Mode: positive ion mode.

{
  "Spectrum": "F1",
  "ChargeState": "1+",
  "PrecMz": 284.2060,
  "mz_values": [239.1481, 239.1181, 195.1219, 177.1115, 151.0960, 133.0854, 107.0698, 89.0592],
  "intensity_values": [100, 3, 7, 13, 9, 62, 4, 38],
  "annotation": ["C10H23O6+ loss of C2H7N", "", "C8H19O5+ loss of C4H11NO", "", "C6H15O4+ loss of C6H15NO2", "C6H13O3+ loss of C6H17NO3", "", "C4H9O2+ loss of C8H21NO4"]
}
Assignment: C12H30NO6+; most likely C12H26O6 as [M+NH4]+. No structure assigned. Estimated probability 0.92. Elutes at 134 s.
Chance of each structure for C12H26O6 [M+NH4]+: 3,6,9,12,15-Pentaoxaheptadecan-1-ol, CCOCCOCCOCCOCCOCCO (0.52); something else (0.48)

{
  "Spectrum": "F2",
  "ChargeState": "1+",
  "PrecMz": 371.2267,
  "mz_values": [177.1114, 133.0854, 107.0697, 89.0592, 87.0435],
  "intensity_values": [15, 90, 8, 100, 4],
  "annotation": ["C8H17O4+ loss of C8H18O5", "C6H13O3+", "C4H11O3+", "C4H9O2+", "C4H7O2+"]
}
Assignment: Ion formula C16H35O9+; adduct and structure open. Likely class: Organooxygen compounds. Estimated probability 0.99. Elutes at 192 s.

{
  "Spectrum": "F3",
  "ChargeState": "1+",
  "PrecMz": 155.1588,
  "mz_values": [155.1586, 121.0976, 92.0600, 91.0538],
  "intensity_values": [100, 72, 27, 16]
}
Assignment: No confident match or formula. Elutes at 161 s.

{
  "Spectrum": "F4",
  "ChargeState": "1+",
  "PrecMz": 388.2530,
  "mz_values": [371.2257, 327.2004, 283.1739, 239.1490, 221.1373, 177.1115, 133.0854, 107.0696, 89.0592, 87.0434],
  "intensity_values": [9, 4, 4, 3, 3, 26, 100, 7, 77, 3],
  "annotation": ["C16H35O9+ loss of NH3", "", "", "", "", "C8H17O4+", "C6H13O3+", "C4H11O3+", "C4H9O2+", ""]
}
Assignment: Best structure, with high confidence: Octaethylene glycol, OCCOCCOCCOCCOCCOCCOCCOCCO (C16H34O9, [M+NH4]+). Estimated probability 0.90. Elutes at 190 s.
Chance of each structure for C16H34O9 [M+NH4]+: Octaethylene glycol, OCCOCCOCCOCCOCCOCCOCCOCCO (0.90); something else (0.10)

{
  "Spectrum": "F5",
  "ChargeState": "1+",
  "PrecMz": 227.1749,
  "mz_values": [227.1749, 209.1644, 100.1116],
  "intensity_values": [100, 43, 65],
  "annotation": ["C12H23N2O2+ precursor", "C12H21N2O+ loss of H2O", "C6H14N+ loss of C6H9NO2"]
}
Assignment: Ion formula C12H23N2O2+; adduct and structure open. Estimated probability 1.00. Elutes at 150 s.

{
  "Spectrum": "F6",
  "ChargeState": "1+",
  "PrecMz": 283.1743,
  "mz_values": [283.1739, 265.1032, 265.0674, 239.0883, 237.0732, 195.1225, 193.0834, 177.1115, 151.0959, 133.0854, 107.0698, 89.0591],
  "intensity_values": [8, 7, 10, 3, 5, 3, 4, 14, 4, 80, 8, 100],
  "annotation": ["C12H27O7+ precursor", "", "", "", "", "C8H19O5+ loss of C4H8O2", "", "C8H17O4+ loss of C4H10O3", "C6H15O4+ loss of C6H12O3", "C6H13O3+ loss of C6H14O4", "", "C4H9O2+ loss of C8H18O5"]
}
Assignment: C12H26O7, seen as [M+H]+. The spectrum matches Hexaethylene glycol, OCCOCCOCCOCCOCCOCCO (MSI level 2). Elutes at 149 s.

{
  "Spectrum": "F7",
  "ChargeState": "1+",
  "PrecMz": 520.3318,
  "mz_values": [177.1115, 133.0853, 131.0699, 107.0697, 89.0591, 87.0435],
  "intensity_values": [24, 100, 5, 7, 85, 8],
  "annotation": ["C8H17O4+", "C6H13O3+", "C6H11O3+", "", "C4H9O2+", "C4H7O2+"]
}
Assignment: Neutral formula C22H46O12 ([M+NH4]+); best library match undecaethylene glycol, SMILES OCCOCCOCCOCCOCCOCCOCCOCCOCCOCCOCCO. Elutes at 228 s.

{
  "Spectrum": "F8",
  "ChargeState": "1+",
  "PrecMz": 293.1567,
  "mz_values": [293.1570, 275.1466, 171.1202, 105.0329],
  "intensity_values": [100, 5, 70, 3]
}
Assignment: Not annotated. Elutes at 208 s.

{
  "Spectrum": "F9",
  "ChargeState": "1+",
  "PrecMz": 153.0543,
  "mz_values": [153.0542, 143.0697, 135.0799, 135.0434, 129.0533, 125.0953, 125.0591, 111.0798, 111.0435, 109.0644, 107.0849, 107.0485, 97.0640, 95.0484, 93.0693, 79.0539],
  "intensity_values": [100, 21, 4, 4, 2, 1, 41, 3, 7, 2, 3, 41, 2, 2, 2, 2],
  "annotation": ["C8H9O3+ precursor", "", "", "C8H7O2+ loss of H2O", "", "", "C7H9O2+ loss of CO", "", "C6H7O2+ loss of C2H2O", "C7H9O+ loss of CO2", "", "C7H7O+ loss of CH2O2", "C6H9O+ loss of C2O2", "", "", ""]
}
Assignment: Ion formula C8H9O3+; adduct and structure open. Estimated probability 1.00. Elutes at 122 s.

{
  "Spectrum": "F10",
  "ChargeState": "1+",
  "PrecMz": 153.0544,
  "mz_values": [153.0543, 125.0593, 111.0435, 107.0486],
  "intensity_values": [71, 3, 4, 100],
  "annotation": ["C8H9O3+ precursor", "", "C6H7O2+ loss of C2H2O", "C7H7O+ loss of CH2O2"]
}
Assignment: Ion formula C8H9O3+; adduct and structure open. Estimated probability 1.00. Elutes at 134 s.

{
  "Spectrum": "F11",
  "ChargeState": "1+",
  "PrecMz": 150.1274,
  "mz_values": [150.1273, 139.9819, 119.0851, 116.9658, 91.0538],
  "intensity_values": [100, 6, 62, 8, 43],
  "annotation": ["C10H16N+ precursor", "", "C9H11+ loss of CH5N", "", "C7H7+ loss of C3H9N"]
}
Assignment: Ion formula C10H16N+; adduct and structure open. Estimated probability 1.00. Elutes at 142 s.

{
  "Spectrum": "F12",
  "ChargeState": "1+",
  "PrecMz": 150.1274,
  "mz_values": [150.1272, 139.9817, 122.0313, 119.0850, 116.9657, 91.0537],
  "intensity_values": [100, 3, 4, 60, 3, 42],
  "annotation": ["C10H16N+ precursor", "", "", "C9H11+ loss of CH5N", "", "C7H7+ loss of C3H9N"]
}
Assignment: Ion formula C10H16N+; adduct and structure open. Likely class: Benzene and substituted derivatives. Estimated probability 1.00. Elutes at 163 s.

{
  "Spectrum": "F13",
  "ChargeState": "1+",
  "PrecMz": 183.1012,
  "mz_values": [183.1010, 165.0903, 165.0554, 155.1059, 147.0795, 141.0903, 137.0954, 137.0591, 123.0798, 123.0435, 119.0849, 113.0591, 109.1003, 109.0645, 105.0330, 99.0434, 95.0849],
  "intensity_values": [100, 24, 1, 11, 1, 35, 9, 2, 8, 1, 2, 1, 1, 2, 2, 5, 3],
  "annotation": ["C10H15O3+ precursor", "C10H13O2+ loss of H2O", "", "C9H15O2+ loss of CO", "", "C8H13O2+ loss of C2H2O", "C9H13O+ loss of CH2O2", "C8H9O2+ loss of C2H6O", "C8H11O+ loss of C2H4O2", "C7H7O2+ loss of C3H8O", "C9H11+ loss of CH2O2 + H2O", "", "", "C7H9O+ loss of C3H6O2", "C7H5O+ loss of C3H10O2", "C5H7O2+ loss of C5H8O", "C7H11+ loss of C3H4O3"]
}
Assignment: Ion formula C10H15O3+; adduct and structure open. Estimated probability 1.00. Elutes at 222 s.

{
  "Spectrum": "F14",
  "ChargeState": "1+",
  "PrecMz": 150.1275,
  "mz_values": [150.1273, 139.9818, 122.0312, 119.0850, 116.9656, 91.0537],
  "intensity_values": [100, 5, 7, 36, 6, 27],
  "annotation": ["C10H16N+ precursor", "", "", "C9H11+ loss of CH5N", "", "C7H7+ loss of C3H9N"]
}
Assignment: Ion formula C10H16N+; adduct and structure open. Estimated probability 1.00. Elutes at 165 s.

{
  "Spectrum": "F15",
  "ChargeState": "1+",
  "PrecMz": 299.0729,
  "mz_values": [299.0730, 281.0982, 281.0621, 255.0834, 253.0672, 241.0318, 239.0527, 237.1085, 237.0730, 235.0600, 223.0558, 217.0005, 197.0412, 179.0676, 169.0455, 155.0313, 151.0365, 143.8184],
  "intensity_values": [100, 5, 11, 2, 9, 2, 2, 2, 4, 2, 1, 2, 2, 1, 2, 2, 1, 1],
  "annotation": ["C11H16NaO8+ precursor", "", "C11H14NaO7+ loss of H2O", "C10H16NaO6+ loss of CO2", "C10H14NaO6+ loss of CH2O2", "C8H10NaO7+ loss of C3H6O", "", "", "C10H14NaO5+ loss of CH2O3", "", "C9H12NaO5+ loss of C2H4O3", "", "C7H10NaO5+ loss of C4H6O3", "C8H12NaO3+ loss of C3H4O5", "C6H10NaO4+ loss of C5H6O4", "C5H8NaO4+ loss of C6H8O4", "C6H8NaO3+ loss of C5H8O5", ""]
}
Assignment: C11H16NaO8+; most likely C11H16O8 as [M+Na]+. No structure assigned. Estimated probability 0.95. Elutes at 117 s.

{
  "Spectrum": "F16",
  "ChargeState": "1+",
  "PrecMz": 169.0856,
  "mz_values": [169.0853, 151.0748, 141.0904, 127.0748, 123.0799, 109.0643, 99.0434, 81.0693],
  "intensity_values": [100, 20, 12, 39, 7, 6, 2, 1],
  "annotation": ["C9H13O3+ precursor", "C9H11O2+ loss of H2O", "C8H13O2+ loss of CO", "C7H11O2+ loss of C2H2O", "C8H11O+ loss of CH2O2", "C7H9O+ loss of C2H4O2", "C5H7O2+ loss of C4H6O", ""]
}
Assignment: C9H13O3+; most likely C9H12O3 as [M+H]+. No structure assigned. Estimated probability 0.92. Elutes at 166 s.
Chance of each structure for C9H12O3 [M+H]+: 3-methyl-4,7-dioxooct-2-enal, CC(=O)CCC(=O)C(C)=CC=O (0.06); 3-acetyl-4-methylhex-3-ene-2,5-dione, CC(=O)C(C)=C(C(C)=O)C(C)=O (0.05); 4-acetylhept-3-ene-2,6-dione, CC(=O)C=C(CC(C)=O)C(C)=O (0.04); CC(=O)C1=C(C)OC2OCCC12 (0.04); something else (0.81)

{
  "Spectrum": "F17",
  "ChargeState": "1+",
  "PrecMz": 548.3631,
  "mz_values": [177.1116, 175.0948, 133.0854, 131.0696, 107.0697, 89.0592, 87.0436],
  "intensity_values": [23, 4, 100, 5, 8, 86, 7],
  "annotation": ["C8H17O4+", "", "C6H13O3+", "C6H11O3+", "C4H11O3+", "C4H9O2+", "C4H7O2+"]
}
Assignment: C24H54NO12+; most likely C24H50O12 as [M+NH4]+. No structure assigned. Estimated probability 0.95. Elutes at 229 s.
Chance of each structure for C24H50O12 [M+NH4]+: CCOCCOCCOCCOCCOCCOCCOCCOCCOCCOCCOCCO (in silico) (0.13); something else (0.87)

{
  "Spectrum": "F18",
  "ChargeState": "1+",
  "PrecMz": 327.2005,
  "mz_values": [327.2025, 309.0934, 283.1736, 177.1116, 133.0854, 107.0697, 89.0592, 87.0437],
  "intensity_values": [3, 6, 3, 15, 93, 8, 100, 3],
  "annotation": ["C14H31O8+ precursor", "", "", "C8H17O4+ loss of C6H14O4", "C6H13O3+ loss of C8H18O5", "C4H11O3+", "C4H9O2+", ""]
}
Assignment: Ion formula C14H31O8+; adduct and structure open. Estimated probability 1.00. Elutes at 175 s.

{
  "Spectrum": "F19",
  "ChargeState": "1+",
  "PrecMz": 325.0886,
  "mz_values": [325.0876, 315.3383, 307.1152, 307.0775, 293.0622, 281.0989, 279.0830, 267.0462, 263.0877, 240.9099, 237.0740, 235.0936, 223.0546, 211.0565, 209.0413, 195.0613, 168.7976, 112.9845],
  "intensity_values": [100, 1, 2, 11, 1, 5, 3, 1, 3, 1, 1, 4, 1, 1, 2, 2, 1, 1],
  "annotation": ["C13H18NaO8+ precursor", "", "", "C13H16NaO7+ loss of H2O", "C12H14NaO7+ loss of CH4O", "C12H18NaO6+ loss of CO2", "C12H16NaO6+ loss of CH2O2", "C10H12NaO7+ loss of C3H6O", "C12H16NaO5+ loss of CH2O3", "", "C12H13O5+ loss of CH5NaO3", "C11H16NaO4+ loss of C2H2O4", "", "C8H12NaO5+ loss of C5H6O3", "C8H10NaO5+ loss of C5H8O3", "C8H12NaO4+ loss of C5H6O4", "", "C2H2NaO4+"]
}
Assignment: C13H18NaO8+; most likely C13H18O8 as [M+Na]+. No structure assigned. Estimated probability 0.98. Elutes at 133 s.

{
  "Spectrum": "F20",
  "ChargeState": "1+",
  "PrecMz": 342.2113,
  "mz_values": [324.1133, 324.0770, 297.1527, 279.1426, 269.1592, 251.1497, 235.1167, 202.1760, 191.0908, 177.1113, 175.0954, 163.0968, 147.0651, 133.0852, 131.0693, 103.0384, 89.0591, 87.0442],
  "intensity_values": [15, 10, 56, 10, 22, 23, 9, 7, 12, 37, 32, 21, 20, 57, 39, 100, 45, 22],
  "annotation": ["", "", "C12H25O8+ loss of C2H7N", "C12H23O7+ loss of C2H9NO", "C11H25O7+ loss of C3H7NO", "C14H21NO3+•", "", "", "", "C8H17O4+ loss of C6H15NO4", "C8H15O4+ loss of C6H17NO4", "", "C6H11O4+ loss of C8H21NO4", "C6H13O3+", "C6H11O3+", "C4H7O3+", "C4H9O2+", "C4H7O2+"]
}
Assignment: Ion formula C14H32NO8+; adduct and structure open. Estimated probability 0.98. Elutes at 161 s.

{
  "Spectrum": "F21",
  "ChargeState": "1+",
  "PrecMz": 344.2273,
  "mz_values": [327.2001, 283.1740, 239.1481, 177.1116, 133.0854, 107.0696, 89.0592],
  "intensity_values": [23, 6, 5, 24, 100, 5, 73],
  "annotation": ["C14H31O8+ loss of NH3", "C12H27O7+ loss of C2H7NO", "C10H23O6+ loss of C4H11NO2", "C8H17O4+ loss of C6H17NO4", "C6H13O3+", "C4H11O3+", "C4H9O2+"]
}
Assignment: Best structure, with high confidence: heptaethylene glycol, OCCOCCOCCOCCOCCOCCOCCO (C14H30O8, [M+NH4]+). Likely class: Organooxygen compounds. Estimated probability 0.96. Elutes at 176 s.
Chance of each structure for C14H30O8 [M+NH4]+: heptaethylene glycol, OCCOCCOCCOCCOCCOCCOCCO (0.96); something else (0.04)

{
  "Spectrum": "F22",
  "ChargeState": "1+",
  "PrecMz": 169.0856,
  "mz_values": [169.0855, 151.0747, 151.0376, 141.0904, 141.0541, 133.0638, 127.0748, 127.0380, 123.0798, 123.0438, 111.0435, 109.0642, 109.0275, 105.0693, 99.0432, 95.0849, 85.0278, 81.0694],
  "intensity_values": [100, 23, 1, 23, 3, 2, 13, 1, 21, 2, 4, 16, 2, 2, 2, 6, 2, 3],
  "annotation": ["C9H13O3+ precursor", "C9H11O2+ loss of H2O", "", "C8H13O2+ loss of CO", "C7H9O3+ loss of C2H4", "C9H9O+ loss of 2 H2O", "C7H11O2+ loss of C2H2O", "C6H7O3+ loss of C3H6", "C8H11O+ loss of CH2O2", "C7H7O2+ loss of C2H6O", "C6H7O2+ loss of C3H6O", "C7H9O+ loss of C2H4O2", "C6H5O2+ loss of C3H8O", "C8H9+ loss of CH2O2 + H2O", "C5H7O2+ loss of C4H6O", "C7H11+ loss of C2H2O3", "C4H5O2+ loss of C5H8O", "C6H9+ loss of C3H4O3"]
}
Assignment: C9H13O3+; most likely C9H12O3 as [M+H]+. No structure assigned. Estimated probability 0.83. Elutes at 183 s.
Chance of each structure for C9H12O3 [M+H]+: 3-methyl-2-(3-oxobutyl)-2H-furan-5-one, CC(=O)CCC1OC(=O)C=C1C (0.13); 3,5-dimethyl-5-(2-oxopropyl)furan-2-one, CC(=O)CC1(C)C=C(C)C(=O)O1 (0.04); 8-oxaspiro[4.5]decane-7,9-dione, O=C1CC2(CCCC2)CC(=O)O1 (0.03); something else (0.80)

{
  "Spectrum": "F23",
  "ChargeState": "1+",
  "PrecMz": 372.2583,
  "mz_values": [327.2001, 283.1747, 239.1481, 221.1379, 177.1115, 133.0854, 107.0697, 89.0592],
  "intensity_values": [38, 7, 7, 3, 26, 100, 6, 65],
  "annotation": ["C14H31O8+ loss of C2H7N", "C12H27O7+ loss of C4H11NO", "C10H23O6+ loss of C6H15NO2", "", "C8H17O4+ loss of C8H21NO4", "C6H13O3+", "C4H11O3+", "C4H9O2+"]
}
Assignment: C16H38NO8+; most likely C16H34O8 as [M+NH4]+. No structure assigned. Estimated probability 0.95. Elutes at 170 s.
Chance of each structure for C16H34O8 [M+NH4]+: CCOCCOCCOCCOCCOCCOCCOCCO (0.20); something else (0.80)

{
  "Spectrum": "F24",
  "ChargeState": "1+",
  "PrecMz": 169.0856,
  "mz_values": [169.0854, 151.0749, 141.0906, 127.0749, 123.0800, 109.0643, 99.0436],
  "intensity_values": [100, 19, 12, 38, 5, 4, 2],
  "annotation": ["C9H13O3+ precursor", "C9H11O2+ loss of H2O", "C8H13O2+ loss of CO", "C7H11O2+ loss of C2H2O", "C8H11O+ loss of CH2O2", "C7H9O+ loss of C2H4O2", "C5H7O2+ loss of C4H6O"]
}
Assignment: C9H13O3+; most likely C9H12O3 as [M+H]+. No structure assigned. Estimated probability 0.92. Elutes at 164 s.
Chance of each structure for C9H12O3 [M+H]+: 3-methyl-4,7-dioxooct-2-enal, CC(=O)CCC(=O)C(C)=CC=O (0.06); 3-acetyl-4-methylhex-3-ene-2,5-dione, CC(=O)C(C)=C(C(C)=O)C(C)=O (0.05); 4-acetylhept-3-ene-2,6-dione, CC(=O)C=C(CC(C)=O)C(C)=O (0.04); CC(=O)C1=C(C)OC2OCCC12 (0.04); something else (0.81)

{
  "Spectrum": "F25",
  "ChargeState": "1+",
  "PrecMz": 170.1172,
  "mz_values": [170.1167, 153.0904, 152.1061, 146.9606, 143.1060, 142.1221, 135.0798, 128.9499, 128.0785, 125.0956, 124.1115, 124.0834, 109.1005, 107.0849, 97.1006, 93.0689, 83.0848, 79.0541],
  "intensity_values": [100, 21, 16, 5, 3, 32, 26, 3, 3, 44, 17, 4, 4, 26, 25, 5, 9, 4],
  "annotation": ["C9H16NO2+ precursor", "C9H13O2+ loss of NH3", "C9H14NO+ loss of H2O", "", "C8H15O2+ loss of HCN", "C8H16NO+ loss of CO", "C9H11O+ loss of H2O + NH3", "", "", "C8H13O+ loss of CH3NO", "C8H14N+ loss of CH2O2", "", "C8H13+ loss of CH3NO2", "C8H11+ loss of CH5NO2", "C7H13+ loss of C2H3NO2", "C7H9+ loss of C2H7NO2", "C6H11+ loss of C3H5NO2", "C6H7+ loss of C3H9NO2"]
}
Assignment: Ion formula C9H16NO2+; adduct and structure open. Estimated probability 1.00. Elutes at 207 s.
Chance of each structure for C9H17NO3 [M+H-H2O]+: 9-amino-9-oxononanoic acid, NC(=O)CCCCCCCC(=O)O (0.10); something else (0.90)

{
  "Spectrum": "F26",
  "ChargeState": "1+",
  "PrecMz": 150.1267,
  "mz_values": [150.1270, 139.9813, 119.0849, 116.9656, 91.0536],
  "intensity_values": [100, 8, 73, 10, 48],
  "annotation": ["C10H16N+ precursor", "", "C9H11+ loss of CH5N", "", "C7H7+ loss of C3H9N"]
}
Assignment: Ion formula C10H16N+; adduct and structure open. Likely class: Benzene and substituted derivatives. Estimated probability 1.00. Elutes at 124 s.

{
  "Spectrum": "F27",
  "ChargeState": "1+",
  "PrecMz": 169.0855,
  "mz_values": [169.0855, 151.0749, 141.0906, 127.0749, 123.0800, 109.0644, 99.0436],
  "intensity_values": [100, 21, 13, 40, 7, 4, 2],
  "annotation": ["C9H13O3+ precursor", "C9H11O2+ loss of H2O", "C8H13O2+ loss of CO", "C7H11O2+ loss of C2H2O", "C8H11O+ loss of CH2O2", "C7H9O+ loss of C2H4O2", "C5H7O2+ loss of C4H6O"]
}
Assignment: C9H13O3+; most likely C9H12O3 as [M+H]+. No structure assigned. Estimated probability 0.92. Elutes at 154 s.
Chance of each structure for C9H12O3 [M+H]+: 3-methyl-4,7-dioxooct-2-enal, CC(=O)CCC(=O)C(C)=CC=O (0.06); 3-acetyl-4-methylhex-3-ene-2,5-dione, CC(=O)C(C)=C(C(C)=O)C(C)=O (0.05); 4-acetylhept-3-ene-2,6-dione, CC(=O)C=C(CC(C)=O)C(C)=O (0.04); CC(=O)C1=C(C)OC2OCCC12 (0.04); something else (0.81)

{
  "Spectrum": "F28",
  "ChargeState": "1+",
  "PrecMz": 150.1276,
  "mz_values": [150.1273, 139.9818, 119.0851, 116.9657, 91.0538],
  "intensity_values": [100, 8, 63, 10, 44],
  "annotation": ["C10H16N+ precursor", "", "C9H11+ loss of CH5N", "", "C7H7+ loss of C3H9N"]
}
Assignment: Ion formula C10H16N+; adduct and structure open. Estimated probability 1.00. Elutes at 140 s.

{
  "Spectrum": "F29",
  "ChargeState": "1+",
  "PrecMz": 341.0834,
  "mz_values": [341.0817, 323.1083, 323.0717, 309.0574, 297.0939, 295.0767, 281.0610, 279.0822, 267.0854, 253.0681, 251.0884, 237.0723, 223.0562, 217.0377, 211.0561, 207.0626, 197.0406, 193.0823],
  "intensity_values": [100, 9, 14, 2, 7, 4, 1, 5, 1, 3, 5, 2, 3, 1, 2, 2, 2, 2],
  "annotation": ["C13H18NaO9+ precursor", "", "C13H16NaO8+ loss of H2O", "C12H14NaO8+ loss of CH4O", "C12H18NaO7+ loss of CO2", "C12H16NaO7+ loss of CH2O2", "C11H14NaO7+ loss of C2H4O2", "C12H16NaO6+ loss of CH2O3", "C13H15O6+ loss of H3NaO3", "C10H14NaO6+ loss of C3H4O3", "C11H16NaO5+ loss of C2H2O4", "C10H14NaO5+ loss of C3H4O4", "C9H12NaO5+ loss of C4H6O4", "", "C8H12NaO5+ loss of C5H6O4", "C9H12NaO4+ loss of C4H6O5", "C7H10NaO5+ loss of C6H8O4", "C9H14NaO3+ loss of C4H4O6"]
}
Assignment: C13H18NaO9+; most likely C13H18O9 as [M+Na]+. No structure assigned. Estimated probability 0.94. Elutes at 137 s.

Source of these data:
Source given for the study: environmental samples
Mass spectrometer: LTQ Orbitrap Elite
Run details: material: sea spray aerosol on filter
Title: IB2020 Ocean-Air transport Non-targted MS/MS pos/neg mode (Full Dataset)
